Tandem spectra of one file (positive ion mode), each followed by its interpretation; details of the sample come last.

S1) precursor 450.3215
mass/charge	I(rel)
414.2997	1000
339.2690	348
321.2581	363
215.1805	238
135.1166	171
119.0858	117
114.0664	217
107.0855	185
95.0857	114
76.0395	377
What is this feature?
C26H43NO5, [M+H]+: Glycoursodeoxycholic acid or an isomer (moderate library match). CC(CCC(=O)NCC(=O)O)C1CCC2C3C(O)CC4CC(O)CCC4(C)C3CCC12C Ambiguous: glycodeoxycholic acid (CC(CCC(=O)NCC(=O)O)C1CCC2C3CCC4CC(O)CCC4(C)C3CC(O)C12C) fits too. Belongs to Steroids and steroid derivatives. RT = 5.1 min.
Assigned peaks: 76.0395 C2H6NO2+; 95.0857 C7H11+; 107.0855 C8H11+; 119.0858 C9H11+; 135.1166 C10H15+; 321.2581 C24H33+; 339.2690 C24H35O+; 414.2997 C26H40NO3+

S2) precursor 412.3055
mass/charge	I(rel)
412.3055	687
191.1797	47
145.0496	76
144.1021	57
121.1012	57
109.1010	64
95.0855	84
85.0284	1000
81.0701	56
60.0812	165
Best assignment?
Level 3: CAR 16:2;O | C23H41NO5 | [M+H]+. RT = 5.2 min.
Assigned peaks: 60.0812 C3H10N+; 81.0701 C6H9+; 85.0284 C4H5O2+; 95.0855 C7H11+; 109.1010 C8H13+; 121.1012 C9H13+; 144.1021 C7H14NO2+; 145.0496 C6H9O4+; 191.1797 C14H23+; 412.3055 C23H42NO5+ precursor

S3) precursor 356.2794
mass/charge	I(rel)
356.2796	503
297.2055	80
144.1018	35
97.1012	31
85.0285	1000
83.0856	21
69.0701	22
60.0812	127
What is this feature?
Level 3: CAR 13:1 | C20H37NO4 | [M+H]+. RT = 5.2 min.
Assigned peaks: 60.0812 C3H10N+; 85.0285 C4H5O2+; 297.2055 C17H29O4+; 356.2796 C20H38NO4+ precursor

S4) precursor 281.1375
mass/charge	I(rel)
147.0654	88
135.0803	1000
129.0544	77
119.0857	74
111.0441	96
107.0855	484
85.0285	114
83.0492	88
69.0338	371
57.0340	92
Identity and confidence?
The ion is C15H21O5+. RT = 5.5 min.
Assigned peaks: 57.0340 C3H5O+; 69.0338 C4H5O+; 83.0492 C5H7O+; 85.0285 C4H5O2+; 107.0855 C8H11+; 111.0441 C6H7O2+; 119.0857 C9H11+; 129.0544 C6H9O3+; 135.0803 C9H11O+; 147.0654 C6H11O4+
Ranked candidates for C15H22O6 [M+H-H2O]+: Cc1ccc(C2OC(CO)C(O)C(C(O)CO)O2)cc1C (0.27); Cc1ccc(C2OCC(O)C(C(O)C(O)CO)O2)cc1C (0.09); Cc1ccc(C2OCC(O)C(C(O)C(O)CO)O2)c(C)c1 (0.07); not listed (0.57)

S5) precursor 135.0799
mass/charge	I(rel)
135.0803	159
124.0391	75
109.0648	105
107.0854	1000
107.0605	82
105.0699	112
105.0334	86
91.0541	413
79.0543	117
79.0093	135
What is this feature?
The ion is C9H11O+. Possibly formed in the source. RT = 5.5 min.
Assigned peaks: 79.0543 C6H7+; 91.0541 C7H7+; 105.0334 C7H5O+; 105.0699 C8H9+; 107.0854 C8H11+; 109.0648 C7H9O+; 135.0803 C9H11O+ precursor

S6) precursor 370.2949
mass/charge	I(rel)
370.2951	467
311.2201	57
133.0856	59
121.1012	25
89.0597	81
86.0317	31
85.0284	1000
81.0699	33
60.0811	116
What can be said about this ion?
Fragments are those of a acylcarnitine. Mass fits CAR 14:1, C21H39NO4, as [M+H]+. RT = 5.5 min.
Assigned peaks: 60.0811 C3H10N+; 85.0284 C4H5O2+; 370.2951 C21H40NO4+ precursor

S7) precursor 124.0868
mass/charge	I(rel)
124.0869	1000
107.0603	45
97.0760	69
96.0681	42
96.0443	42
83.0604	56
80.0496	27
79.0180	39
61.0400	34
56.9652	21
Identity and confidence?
The ion is C6H10N3+. Class: Diazines. RT = 6.2 min.
Assigned peaks: 80.0496 C5H6N+; 83.0604 C4H7N2+; 97.0760 C5H9N2+; 107.0603 C6H7N2+; 124.0869 C6H10N3+ precursor

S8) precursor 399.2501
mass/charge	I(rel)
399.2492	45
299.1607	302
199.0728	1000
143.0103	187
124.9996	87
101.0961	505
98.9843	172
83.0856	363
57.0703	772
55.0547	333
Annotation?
C18H39O7P, seen as [M+H]+; assigned to Tri(butoxyethyl)phosphate, CCCCOCCOP(=O)(OCCOCCCC)OCCOCCCC. Class: Organic phosphoric acids and derivatives. RT = 6.4 min.
Assigned peaks: 55.0547 C4H7+; 57.0703 C4H9+ from *CCCC; 83.0856 C6H11+; 98.9843 H4O4P+; 101.0961 C6H13O+ from *CCOCCCC; 124.9996 C2H6O4P+; 143.0103 C2H8O5P+; 199.0728 C6H16O5P+; 299.1607 C12H28O6P+ from *OP(=O)(OCCOCCCC)OCCOCCCC; 399.2492 C18H40O7P+ precursor
Ranked candidates for C18H39O7P [M+H]+: Tri(butoxyethyl)phosphate, CCCCOCCOP(=O)(OCCOCCCC)OCCOCCCC (0.97); not listed (0.03)

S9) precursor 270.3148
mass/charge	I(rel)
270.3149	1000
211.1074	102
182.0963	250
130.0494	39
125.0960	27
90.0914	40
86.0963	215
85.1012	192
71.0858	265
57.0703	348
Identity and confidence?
The ion is C18H40N+. Class: Organonitrogen compounds. RT = 6.9 min.
Assigned peaks: 57.0703 C4H9+; 71.0858 C5H11+; 85.1012 C6H13+; 86.0963 C5H12N+; 270.3149 C18H40N+ precursor

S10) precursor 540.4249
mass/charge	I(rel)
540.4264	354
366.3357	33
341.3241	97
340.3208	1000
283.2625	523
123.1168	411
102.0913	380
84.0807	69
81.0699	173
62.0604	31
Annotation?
Likely formula C31H57NO6 ([M+H]+, ion C31H58NO6+). Class: Fatty Acyls. RT = 6.9 min.
Assigned peaks: 81.0699 C6H9+; 84.0807 C5H10N+; 102.0913 C5H12NO+; 123.1168 C9H15+; 283.2625 C18H35O2+; 340.3208 C21H42NO2+; 540.4264 C31H58NO6+ precursor
Ranked candidates for C31H57NO6 [M+H]+: CCCCCCCCCCCCCCCC(=O)OCCN1C(C)(C)CC(OC(=O)CCC(=O)O)CC1(C)C (in silico) (0.23); not listed (0.77)

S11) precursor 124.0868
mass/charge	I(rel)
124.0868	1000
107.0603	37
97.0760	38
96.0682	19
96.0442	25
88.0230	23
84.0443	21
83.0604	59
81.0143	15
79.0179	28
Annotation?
The ion is C6H10N3+. Class: Diazines. RT = 7.2 min.
Assigned peaks: 83.0604 C4H7N2+; 97.0760 C5H9N2+; 107.0603 C6H7N2+; 124.0868 C6H10N3+ precursor

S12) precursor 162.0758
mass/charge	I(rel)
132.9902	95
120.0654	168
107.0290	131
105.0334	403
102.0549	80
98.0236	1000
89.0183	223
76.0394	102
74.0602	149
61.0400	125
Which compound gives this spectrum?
Likely formula C6H11NO4 ([M+H]+, ion C6H12NO4+). RT = 7.5 min.
Assigned peaks: 74.0602 C3H8NO+; 76.0394 C2H6NO2+; 98.0236 C4H4NO2+; 102.0549 C4H8NO2+; 120.0654 C4H10NO3+
Ranked candidates for C6H11NO4 [M+H]+: N-acetyl-threonine, CC(=O)NC(C(=O)O)C(C)O (0.06); 3-hydroxybutyroyl glycine, CC(O)CC(=O)NCC(=O)O (0.04); not listed (0.90)

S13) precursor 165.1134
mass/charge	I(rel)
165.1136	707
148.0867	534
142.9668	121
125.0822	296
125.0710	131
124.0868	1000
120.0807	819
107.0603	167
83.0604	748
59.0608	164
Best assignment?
The ion is C8H13N4+. RT = 8.2 min.
Assigned peaks: 59.0608 C2H7N2+; 83.0604 C4H7N2+; 107.0603 C6H7N2+; 124.0868 C6H10N3+; 125.0822 C5H9N4+; 148.0867 C8H10N3+; 165.1136 C8H13N4+ precursor

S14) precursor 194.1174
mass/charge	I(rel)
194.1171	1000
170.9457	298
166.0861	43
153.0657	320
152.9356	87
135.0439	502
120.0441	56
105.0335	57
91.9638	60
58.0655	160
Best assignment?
The ion is C11H16NO2+. RT = 8.5 min.
Assigned peaks: 58.0655 C3H8N+; 105.0335 C7H5O+; 120.0441 C7H6NO+; 135.0439 C8H7O2+; 166.0861 C9H12NO2+; 194.1171 C11H16NO2+ precursor

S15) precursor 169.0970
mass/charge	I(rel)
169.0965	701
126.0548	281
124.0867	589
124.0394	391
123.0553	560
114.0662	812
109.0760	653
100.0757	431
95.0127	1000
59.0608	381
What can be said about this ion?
Likely formula C8H12N2O2 ([M+H]+, ion C8H13N2O2+). RT = 8.6 min.
Assigned peaks: 59.0608 C2H7N2+; 95.0127 C5H3O2+; 100.0757 C5H10NO+; 109.0760 C6H9N2+; 123.0553 C6H7N2O+; 124.0394 C6H6NO2+; 126.0548 C6H8NO2+; 169.0965 C8H13N2O2+ precursor
Ranked candidates for C8H12N2O2 [M+H]+: N-(3-aminopropyl)furan-2-carboxamide, NCCCNC(=O)c1ccco1 (0.49); not listed (0.51)

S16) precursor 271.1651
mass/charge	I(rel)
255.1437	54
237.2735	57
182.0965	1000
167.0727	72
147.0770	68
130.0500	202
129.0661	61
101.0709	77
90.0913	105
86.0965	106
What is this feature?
Formula C13H22N2O4 ([M+H]+), rings plus double bonds: 4. No structure assigned. RT = 8.7 min.
Assigned peaks: 86.0965 C5H12N+; 90.0913 C4H12NO+; 101.0709 C4H9N2O+; 129.0661 C5H9N2O2+; 130.0500 C5H8NO3+; 147.0770 C5H11N2O3+; 182.0965 C13H12N+

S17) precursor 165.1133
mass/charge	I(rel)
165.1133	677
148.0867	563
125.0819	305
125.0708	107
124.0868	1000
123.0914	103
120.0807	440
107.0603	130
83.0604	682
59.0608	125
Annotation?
The ion is C8H13N4+. RT = 8.7 min.
Assigned peaks: 59.0608 C2H7N2+; 83.0604 C4H7N2+; 107.0603 C6H7N2+; 123.0914 C7H11N2+; 124.0868 C6H10N3+; 125.0819 C5H9N4+; 148.0867 C8H10N3+; 165.1133 C8H13N4+ precursor

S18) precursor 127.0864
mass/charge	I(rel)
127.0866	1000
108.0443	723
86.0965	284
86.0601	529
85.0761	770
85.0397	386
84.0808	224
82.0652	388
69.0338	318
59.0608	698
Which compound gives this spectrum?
The ion is C6H11N2O+. RT = 8.7 min.
Assigned peaks: 59.0608 C2H7N2+; 69.0338 C4H5O+; 82.0652 C5H8N+; 84.0808 C5H10N+; 85.0397 C3H5N2O+; 85.0761 C4H9N2+; 86.0601 C4H8NO+; 127.0866 C6H11N2O+ precursor

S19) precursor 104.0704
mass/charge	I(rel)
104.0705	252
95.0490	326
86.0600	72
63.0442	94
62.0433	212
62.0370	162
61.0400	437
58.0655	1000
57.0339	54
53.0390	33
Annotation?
Likely formula C4H9NO2 ([M+H]+, ion C4H10NO2+). Class: Carboxylic acids and derivatives. RT = 9.0 min.
Assigned peaks: 57.0339 C3H5O+; 58.0655 C3H8N+; 86.0600 C4H8NO+; 104.0705 C4H10NO2+ precursor
Ranked candidates for C4H9NO2 [M+H]+: 2-aminobutyric acid, CCC(N)C(=O)O (0.43); Dimethylglycine, CN(C)CC(=O)O (0.08); not listed (0.49)

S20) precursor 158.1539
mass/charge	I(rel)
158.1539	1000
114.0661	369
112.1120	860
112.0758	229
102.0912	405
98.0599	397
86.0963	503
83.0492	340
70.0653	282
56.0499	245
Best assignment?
Likely formula C9H19NO ([M+H]+, ion C9H20NO+). RT = 9.1 min.
Assigned peaks: 56.0499 C3H6N+; 70.0653 C4H8N+; 83.0492 C5H7O+; 86.0963 C5H12N+; 102.0912 C5H12NO+; 112.1120 C7H14N+; 158.1539 C9H20NO+ precursor

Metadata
Source: Homo sapiens
Acquired on: Q Exactive
Sample: method: C18 RP-UHPLC, positive mode, Q Exactive; material: urine; clinical group: no diabetes, overweight
Project: IIN - Seed Urine Data
Accession: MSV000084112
